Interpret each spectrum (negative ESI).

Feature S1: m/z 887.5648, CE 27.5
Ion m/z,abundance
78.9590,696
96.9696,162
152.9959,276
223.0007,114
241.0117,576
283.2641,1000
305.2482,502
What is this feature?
Lipid: PI 18:0_20:3 (C47H85O13P, [M-H]-).
Fragment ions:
m/z 78.9590 O3P-
m/z 96.9696 H2O4P-
m/z 152.9959 C3H6O5P-
m/z 223.0007 C6H8O7P-
m/z 241.0117 C6H10O8P-
m/z 283.2641 C18H35O2-
m/z 305.2482 C20H33O2-

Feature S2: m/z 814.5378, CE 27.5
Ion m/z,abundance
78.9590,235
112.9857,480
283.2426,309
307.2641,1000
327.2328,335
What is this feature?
[M-H]- of PE 42:8, C47H78NO8P. Confidence 0.96.
Fragment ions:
m/z 78.9590 O3P-
m/z 283.2426 C21H31-
m/z 307.2641 C20H35O2-
m/z 327.2328 C22H31O2-

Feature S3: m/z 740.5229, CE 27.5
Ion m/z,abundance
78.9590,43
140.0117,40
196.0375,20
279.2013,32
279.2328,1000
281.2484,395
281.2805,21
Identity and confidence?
Level 3: PE 18:1_18:2 | C41H76NO8P | [M-H]-.
Fragment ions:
m/z 78.9590 O3P-
m/z 279.2328 C18H31O2-
m/z 281.2484 C18H33O2-

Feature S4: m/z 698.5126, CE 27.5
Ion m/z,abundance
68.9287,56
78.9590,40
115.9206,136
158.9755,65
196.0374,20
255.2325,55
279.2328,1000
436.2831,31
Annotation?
Likely formula C39H74NO7P ([M-H]-, ion C39H73NO7P-). Confidence 0.98.
Fragment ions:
m/z 78.9590 O3P-
m/z 255.2325 C16H31O2-
m/z 279.2328 C18H31O2-

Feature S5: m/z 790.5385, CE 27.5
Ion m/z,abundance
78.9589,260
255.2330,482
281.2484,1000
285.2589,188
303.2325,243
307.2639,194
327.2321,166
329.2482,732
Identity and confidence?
Likely formula C45H78NO8P ([M-H]-, ion C45H77NO8P-). Confidence 0.95.
Fragment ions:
m/z 78.9589 O3P-
m/z 255.2330 C16H31O2-
m/z 281.2484 C18H33O2-
m/z 285.2589 C21H33-
m/z 303.2325 C20H31O2-
m/z 307.2639 C20H35O2-
m/z 327.2321 C22H31O2-
m/z 329.2482 C22H33O2-

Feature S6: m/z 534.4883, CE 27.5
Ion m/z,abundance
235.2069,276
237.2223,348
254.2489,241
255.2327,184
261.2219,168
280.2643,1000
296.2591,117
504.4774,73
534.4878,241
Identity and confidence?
Composition C34H64NO3-; not identified further. Class: Sphingolipids. Confidence 1.00.
Fragment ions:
m/z 235.2069 C16H27O-
m/z 237.2223 C16H29O-
m/z 254.2489 C16H32NO-
m/z 255.2327 C16H31O2-
m/z 261.2219 C18H29O-
m/z 280.2643 C18H34NO-
m/z 296.2591 C18H34NO2-
m/z 504.4774 C33H62NO2- (loss of CH2O)
m/z 534.4878 C34H64NO3- precursor

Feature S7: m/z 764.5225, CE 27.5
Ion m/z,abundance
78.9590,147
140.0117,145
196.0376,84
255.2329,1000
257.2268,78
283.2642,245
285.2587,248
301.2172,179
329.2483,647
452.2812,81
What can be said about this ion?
Fragments are those of a phosphatidylethanolamine. Mass fits PE 16:0_22:5, C43H76NO8P, as [M-H]-.
Fragment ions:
m/z 78.9590 O3P-
m/z 140.0117 C2H7NO4P-
m/z 196.0376 C5H11NO5P-
m/z 255.2329 C16H31O2-
m/z 257.2268 C19H29-
m/z 283.2642 C18H35O2-
m/z 285.2587 C21H33-
m/z 301.2172 C20H29O2-
m/z 329.2483 C22H33O2-

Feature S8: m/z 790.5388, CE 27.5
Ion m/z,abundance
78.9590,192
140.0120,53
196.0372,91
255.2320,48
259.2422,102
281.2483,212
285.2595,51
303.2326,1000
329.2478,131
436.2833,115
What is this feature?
Lipid: PE 18:1_22:5 (C45H78NO8P, [M-H]-).
Fragment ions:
m/z 78.9590 O3P-
m/z 140.0120 C2H7NO4P-
m/z 196.0372 C5H11NO5P-
m/z 255.2320 C16H31O2-
m/z 259.2422 C19H31-
m/z 281.2483 C18H33O2-
m/z 285.2595 C21H33-
m/z 303.2326 C20H31O2-
m/z 329.2478 C22H33O2-
m/z 436.2833 C21H43NO6P-

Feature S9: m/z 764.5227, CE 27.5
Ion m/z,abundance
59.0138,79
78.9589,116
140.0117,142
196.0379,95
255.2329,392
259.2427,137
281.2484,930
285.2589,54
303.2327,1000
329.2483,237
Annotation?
[M-H]- of PE 18:1_20:4, C43H76NO8P (rule-based lipid annotation).
Fragment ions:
m/z 59.0138 C2H3O2-
m/z 78.9589 O3P-
m/z 140.0117 C2H7NO4P-
m/z 196.0379 C5H11NO5P-
m/z 255.2329 C16H31O2-
m/z 259.2427 C19H31-
m/z 281.2484 C18H33O2-
m/z 285.2589 C21H33-
m/z 303.2327 C20H31O2-
m/z 329.2483 C22H33O2-

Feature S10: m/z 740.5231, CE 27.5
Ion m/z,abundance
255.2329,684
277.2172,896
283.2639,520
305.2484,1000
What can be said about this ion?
Likely formula C41H76NO8P ([M-H]-, ion C41H75NO8P-). Confidence 0.97.
Fragment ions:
m/z 255.2329 C16H31O2-
m/z 277.2172 C18H29O2-
m/z 283.2639 C18H35O2-
m/z 305.2484 C20H33O2-

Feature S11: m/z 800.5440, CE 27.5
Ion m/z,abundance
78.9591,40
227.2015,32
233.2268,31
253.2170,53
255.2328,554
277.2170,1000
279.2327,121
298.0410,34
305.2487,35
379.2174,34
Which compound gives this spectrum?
Likely formula C42H78NO8P ([M+HCOO]-, ion C43H79NO10P-). Confidence 0.96.
Fragment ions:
m/z 78.9591 O3P-
m/z 253.2170 C16H29O2-
m/z 255.2328 C16H31O2-
m/z 277.2170 C18H29O2-
m/z 279.2327 C18H31O2-

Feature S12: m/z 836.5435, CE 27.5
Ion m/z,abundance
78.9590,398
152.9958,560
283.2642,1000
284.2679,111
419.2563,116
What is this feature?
Likely formula C46H80NO10P ([M-H]-, ion C46H79NO10P-). Confidence 0.95.
Fragment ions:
m/z 78.9590 O3P-
m/z 152.9958 C3H6O5P-
m/z 283.2642 C18H35O2-
m/z 419.2563 C21H40O6P-

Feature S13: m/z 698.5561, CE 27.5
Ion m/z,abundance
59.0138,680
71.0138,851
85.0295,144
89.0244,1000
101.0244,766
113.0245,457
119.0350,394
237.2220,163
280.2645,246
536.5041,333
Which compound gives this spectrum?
[M-H]- of HexCer 34:1;O2, C40H77NO8. Confidence 0.91.
Fragment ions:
m/z 59.0138 C2H3O2-
m/z 71.0138 C3H3O2-
m/z 85.0295 C4H5O2-
m/z 89.0244 C3H5O3-
m/z 101.0244 C4H5O3-
m/z 113.0245 C5H5O3-
m/z 119.0350 C4H7O4-
m/z 237.2220 C16H29O-
m/z 280.2645 C18H34NO-
m/z 536.5041 C34H66NO3- (loss of C6H10O5)

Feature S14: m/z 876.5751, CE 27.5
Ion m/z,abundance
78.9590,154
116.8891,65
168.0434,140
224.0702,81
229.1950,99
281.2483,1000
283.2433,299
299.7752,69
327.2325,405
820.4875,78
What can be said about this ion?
[M+HCOO]- of PC 40:7, C48H82NO8P. Confidence 0.94.
Fragment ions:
m/z 78.9590 O3P-
m/z 168.0434 C4H11NO4P-
m/z 281.2483 C18H33O2-
m/z 283.2433 C21H31-
m/z 327.2325 C22H31O2-

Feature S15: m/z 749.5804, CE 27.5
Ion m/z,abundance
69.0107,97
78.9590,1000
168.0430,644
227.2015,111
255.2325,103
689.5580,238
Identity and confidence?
Level 3: SM 34:0;O2 | C39H81N2O6P | [M+HCOO]-. Only the total of carbons and double bonds is known.
Fragment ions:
m/z 78.9590 O3P-
m/z 168.0430 C4H11NO4P-
m/z 227.2015 C14H27O2-
m/z 255.2325 C16H31O2-
m/z 689.5580 C38H78N2O6P- (loss of C2H4O2)

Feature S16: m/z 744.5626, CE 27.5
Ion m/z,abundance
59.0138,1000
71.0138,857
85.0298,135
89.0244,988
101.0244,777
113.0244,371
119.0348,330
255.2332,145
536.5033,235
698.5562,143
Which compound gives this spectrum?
Composition C41H78NO10-; not identified further. Confidence 0.99.
Fragment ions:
m/z 59.0138 C2H3O2-
m/z 71.0138 C3H3O2-
m/z 85.0298 C4H5O2-
m/z 89.0244 C3H5O3-
m/z 101.0244 C4H5O3-
m/z 113.0244 C5H5O3-
m/z 119.0348 C4H7O4-
m/z 255.2332 C16H31O2-
m/z 536.5033 C34H66NO3-
m/z 698.5562 C40H76NO8- (loss of CH2O2)

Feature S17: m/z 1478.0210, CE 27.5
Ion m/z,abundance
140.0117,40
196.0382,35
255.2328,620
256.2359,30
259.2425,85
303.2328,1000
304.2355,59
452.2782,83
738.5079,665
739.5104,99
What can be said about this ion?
Composition C82H147N2O16P2-; not identified further. Another ion of the same compound would help confirm this. Confidence 0.98.
Fragment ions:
m/z 140.0117 C2H7NO4P-
m/z 255.2328 C16H31O2-
m/z 259.2425 C19H31-
m/z 303.2328 C20H31O2-
m/z 452.2782 C21H43NO7P-

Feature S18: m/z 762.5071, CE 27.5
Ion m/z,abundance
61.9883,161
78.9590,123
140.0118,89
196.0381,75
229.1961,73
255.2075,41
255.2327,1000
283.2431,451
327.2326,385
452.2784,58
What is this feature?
Fragments are those of a phosphatidylethanolamine. Mass fits PE 16:0_22:6, C43H74NO8P, as [M-H]-. Chain lengths come from the fragments; sn-positions and double-bond positions are open.
Fragment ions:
m/z 78.9590 O3P-
m/z 140.0118 C2H7NO4P-
m/z 196.0381 C5H11NO5P-
m/z 229.1961 C17H25-
m/z 255.2327 C16H31O2-
m/z 283.2431 C21H31-
m/z 327.2326 C22H31O2-
m/z 452.2784 C21H43NO7P-

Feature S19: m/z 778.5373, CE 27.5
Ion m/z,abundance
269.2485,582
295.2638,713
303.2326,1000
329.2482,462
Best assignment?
Likely formula C44H78NO8P ([M-H]-, ion C44H77NO8P-). Confidence 0.99.
Fragment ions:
m/z 269.2485 C17H33O2-
m/z 295.2638 C19H35O2-
m/z 303.2326 C20H31O2-
m/z 329.2482 C22H33O2-

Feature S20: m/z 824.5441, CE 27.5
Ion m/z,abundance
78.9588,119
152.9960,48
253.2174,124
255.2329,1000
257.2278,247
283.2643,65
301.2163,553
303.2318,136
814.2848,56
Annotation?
[M+HCOO]- of PC 36:5, C44H78NO8P. Confidence 0.91.
Fragment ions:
m/z 78.9588 O3P-
m/z 152.9960 C3H6O5P-
m/z 253.2174 C16H29O2-
m/z 255.2329 C16H31O2-
m/z 257.2278 C19H29-
m/z 283.2643 C18H35O2-
m/z 301.2163 C20H29O2-
m/z 303.2318 C20H31O2-

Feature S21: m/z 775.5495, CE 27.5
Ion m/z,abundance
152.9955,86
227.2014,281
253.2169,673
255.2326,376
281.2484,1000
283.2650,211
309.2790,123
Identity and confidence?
Fragments are those of a phosphatidylglycerol (or its isomer BMP). Mass fits PG 36:1, C42H81O10P, as [M-H]-.
Fragment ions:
m/z 152.9955 C3H6O5P-
m/z 227.2014 C14H27O2-
m/z 253.2169 C16H29O2-
m/z 255.2326 C16H31O2-
m/z 281.2484 C18H33O2-
m/z 283.2650 C18H35O2-
m/z 309.2790 C20H37O2-

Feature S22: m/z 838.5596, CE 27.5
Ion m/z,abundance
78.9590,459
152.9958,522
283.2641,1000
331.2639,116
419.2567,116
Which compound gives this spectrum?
Likely formula C46H82NO10P ([M-H]-, ion C46H81NO10P-). Confidence 0.94.
Fragment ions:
m/z 78.9590 O3P-
m/z 152.9958 C3H6O5P-
m/z 283.2641 C18H35O2-
m/z 331.2639 C22H35O2-
m/z 419.2567 C21H40O6P-

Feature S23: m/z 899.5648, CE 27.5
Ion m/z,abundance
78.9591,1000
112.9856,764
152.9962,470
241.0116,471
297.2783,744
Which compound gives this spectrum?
Likely formula C48H85O13P ([M-H]-, ion C48H84O13P-). Class: Glycerophospholipids. Confidence 1.00.
Fragment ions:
m/z 78.9591 O3P-
m/z 152.9962 C3H6O5P-
m/z 241.0116 C6H10O8P-

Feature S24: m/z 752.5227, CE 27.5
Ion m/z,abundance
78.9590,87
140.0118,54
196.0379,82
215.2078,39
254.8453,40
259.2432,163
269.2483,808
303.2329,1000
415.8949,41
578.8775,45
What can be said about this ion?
Fragments are those of a phosphatidylethanolamine. Mass fits PE 17:0_20:4, C42H76NO8P, as [M-H]-.
Fragment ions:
m/z 78.9590 O3P-
m/z 140.0118 C2H7NO4P-
m/z 196.0379 C5H11NO5P-
m/z 259.2432 C19H31-
m/z 269.2483 C17H33O2-
m/z 303.2329 C20H31O2-

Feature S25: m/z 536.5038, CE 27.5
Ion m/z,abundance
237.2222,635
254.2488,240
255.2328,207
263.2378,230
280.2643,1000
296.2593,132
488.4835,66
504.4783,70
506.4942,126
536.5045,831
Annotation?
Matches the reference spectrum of Cer 34:1;O2: C34H67NO3, ion [M-H]-. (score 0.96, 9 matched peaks).
Fragment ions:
m/z 237.2222 C16H29O-
m/z 254.2488 C16H32NO-
m/z 255.2328 C16H31O2-
m/z 263.2378 C18H31O-
m/z 280.2643 C18H34NO-
m/z 296.2593 C18H34NO2-
m/z 488.4835 C33H62NO- (loss of CH4O2)
m/z 504.4783 C33H62NO2- (loss of CH4O)
m/z 506.4942 C33H64NO2- (loss of CH2O)
m/z 536.5045 C34H66NO3- precursor

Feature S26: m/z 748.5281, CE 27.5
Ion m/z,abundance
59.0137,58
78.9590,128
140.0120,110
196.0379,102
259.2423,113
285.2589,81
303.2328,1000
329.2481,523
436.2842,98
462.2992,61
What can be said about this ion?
Likely formula C43H76NO7P ([M-H]-, ion C43H75NO7P-). Class: Glycerophospholipids. Confidence 0.94.
Fragment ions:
m/z 59.0137 C2H3O2-
m/z 78.9590 O3P-
m/z 140.0120 C2H7NO4P-
m/z 196.0379 C5H11NO5P-
m/z 259.2423 C19H31-
m/z 285.2589 C21H33-
m/z 303.2328 C20H31O2-
m/z 329.2481 C22H33O2-
m/z 436.2842 C21H43NO6P-
m/z 462.2992 C23H45NO6P-

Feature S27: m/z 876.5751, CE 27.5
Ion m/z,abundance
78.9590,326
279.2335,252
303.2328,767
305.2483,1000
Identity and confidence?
Likely formula C48H82NO8P ([M+HCOO]-, ion C49H83NO10P-). Class: Glycerophospholipids. Confidence 0.94.
Fragment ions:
m/z 78.9590 O3P-
m/z 279.2335 C18H31O2-
m/z 303.2328 C20H31O2-
m/z 305.2483 C20H33O2-

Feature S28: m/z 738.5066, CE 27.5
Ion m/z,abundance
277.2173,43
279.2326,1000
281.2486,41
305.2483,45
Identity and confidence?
Likely formula C41H74NO8P ([M-H]-, ion C41H73NO8P-). Confidence 0.98.
Fragment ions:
m/z 277.2173 C18H29O2-
m/z 279.2326 C18H31O2-
m/z 281.2486 C18H33O2-
m/z 305.2483 C20H33O2-

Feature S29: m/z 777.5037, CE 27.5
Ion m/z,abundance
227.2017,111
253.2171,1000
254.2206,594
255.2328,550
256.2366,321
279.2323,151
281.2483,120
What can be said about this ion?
Not annotated.

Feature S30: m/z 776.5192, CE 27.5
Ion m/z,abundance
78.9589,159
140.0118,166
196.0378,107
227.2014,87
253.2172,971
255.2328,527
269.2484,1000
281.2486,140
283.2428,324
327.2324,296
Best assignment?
Likely formula C44H76NO8P ([M-H]-, ion C44H75NO8P-). Confidence 0.98.
Fragment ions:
m/z 78.9589 O3P-
m/z 140.0118 C2H7NO4P-
m/z 196.0378 C5H11NO5P-
m/z 227.2014 C14H27O2-
m/z 253.2172 C16H29O2-
m/z 255.2328 C16H31O2-
m/z 269.2484 C17H33O2-
m/z 281.2486 C18H33O2-
m/z 283.2428 C21H31-
m/z 327.2324 C22H31O2-

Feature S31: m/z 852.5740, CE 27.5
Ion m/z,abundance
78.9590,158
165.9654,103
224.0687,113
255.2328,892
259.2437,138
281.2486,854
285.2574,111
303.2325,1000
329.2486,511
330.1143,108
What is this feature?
Likely formula C46H82NO8P ([M+HCOO]-, ion C47H83NO10P-). Class: Glycerophospholipids. Confidence 0.92.
Fragment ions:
m/z 78.9590 O3P-
m/z 224.0687 C7H15NO5P-
m/z 255.2328 C16H31O2-
m/z 259.2437 C19H31-
m/z 281.2486 C18H33O2-
m/z 303.2325 C20H31O2-
m/z 329.2486 C22H33O2-
m/z 330.1143 C21H16NO3-

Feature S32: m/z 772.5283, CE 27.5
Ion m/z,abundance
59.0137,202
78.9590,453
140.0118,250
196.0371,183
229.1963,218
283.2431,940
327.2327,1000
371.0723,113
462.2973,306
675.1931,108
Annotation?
Likely formula C45H76NO7P ([M-H]-, ion C45H75NO7P-). Confidence 0.99.
Fragment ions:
m/z 59.0137 C2H3O2-
m/z 78.9590 O3P-
m/z 140.0118 C2H7NO4P-
m/z 196.0371 C5H11NO5P-
m/z 229.1963 C17H25-
m/z 283.2431 C21H31-
m/z 327.2327 C22H31O2-
m/z 462.2973 C23H45NO6P-

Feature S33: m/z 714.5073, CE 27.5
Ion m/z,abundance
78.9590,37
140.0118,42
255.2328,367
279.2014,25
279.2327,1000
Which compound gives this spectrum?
[M-H]- of PE 16:0_18:2, C39H74NO8P (rule-based lipid annotation).
Fragment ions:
m/z 140.0118 C2H7NO4P-
m/z 255.2328 C16H31O2-
m/z 279.2327 C18H31O2-

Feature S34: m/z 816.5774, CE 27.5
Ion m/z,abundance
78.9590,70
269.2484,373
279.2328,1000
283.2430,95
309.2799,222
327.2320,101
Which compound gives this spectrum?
Best ion formula, uncertain: C44H83NO10P-.
Fragment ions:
m/z 78.9590 O3P-
m/z 269.2484 C17H33O2-
m/z 279.2328 C18H31O2-
m/z 283.2430 C21H31-
m/z 309.2799 C20H37O2-
m/z 327.2320 C22H31O2-

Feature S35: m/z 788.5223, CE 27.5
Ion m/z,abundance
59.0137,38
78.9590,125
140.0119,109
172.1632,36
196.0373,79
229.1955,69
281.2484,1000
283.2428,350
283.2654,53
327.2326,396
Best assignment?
phosphatidylethanolamine; PE 18:1_22:6; C45H76NO8P; [M-H]-. Double-bond positions are not determined.
Fragment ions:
m/z 78.9590 O3P-
m/z 140.0119 C2H7NO4P-
m/z 196.0373 C5H11NO5P-
m/z 229.1955 C17H25-
m/z 281.2484 C18H33O2-
m/z 283.2428 C21H31-
m/z 327.2326 C22H31O2-

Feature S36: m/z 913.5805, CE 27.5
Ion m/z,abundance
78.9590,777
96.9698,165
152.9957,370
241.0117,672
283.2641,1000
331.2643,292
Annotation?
Level 3: PI 18:0_22:4 | C49H87O13P | [M-H]-.
Fragment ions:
m/z 78.9590 O3P-
m/z 96.9698 H2O4P-
m/z 152.9957 C3H6O5P-
m/z 241.0117 C6H10O8P-
m/z 283.2641 C18H35O2-
m/z 331.2643 C22H35O2-

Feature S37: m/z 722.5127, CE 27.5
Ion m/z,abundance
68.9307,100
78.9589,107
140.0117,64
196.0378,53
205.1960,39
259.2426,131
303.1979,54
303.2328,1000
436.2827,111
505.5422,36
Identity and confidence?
Likely formula C41H74NO7P ([M-H]-, ion C41H73NO7P-). Confidence 0.98.
Fragment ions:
m/z 78.9589 O3P-
m/z 140.0117 C2H7NO4P-
m/z 196.0378 C5H11NO5P-
m/z 259.2426 C19H31-
m/z 303.2328 C20H31O2-
m/z 436.2827 C21H43NO6P-

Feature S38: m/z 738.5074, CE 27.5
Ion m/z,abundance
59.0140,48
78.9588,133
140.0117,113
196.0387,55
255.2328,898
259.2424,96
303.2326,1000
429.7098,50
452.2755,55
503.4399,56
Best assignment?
PE 16:0_20:4, C41H74NO8P, [M-H]-; phosphatidylethanolamine by its class-specific fragments.
Fragment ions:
m/z 59.0140 C2H3O2-
m/z 78.9588 O3P-
m/z 140.0117 C2H7NO4P-
m/z 196.0387 C5H11NO5P-
m/z 255.2328 C16H31O2-
m/z 259.2424 C19H31-
m/z 303.2326 C20H31O2-
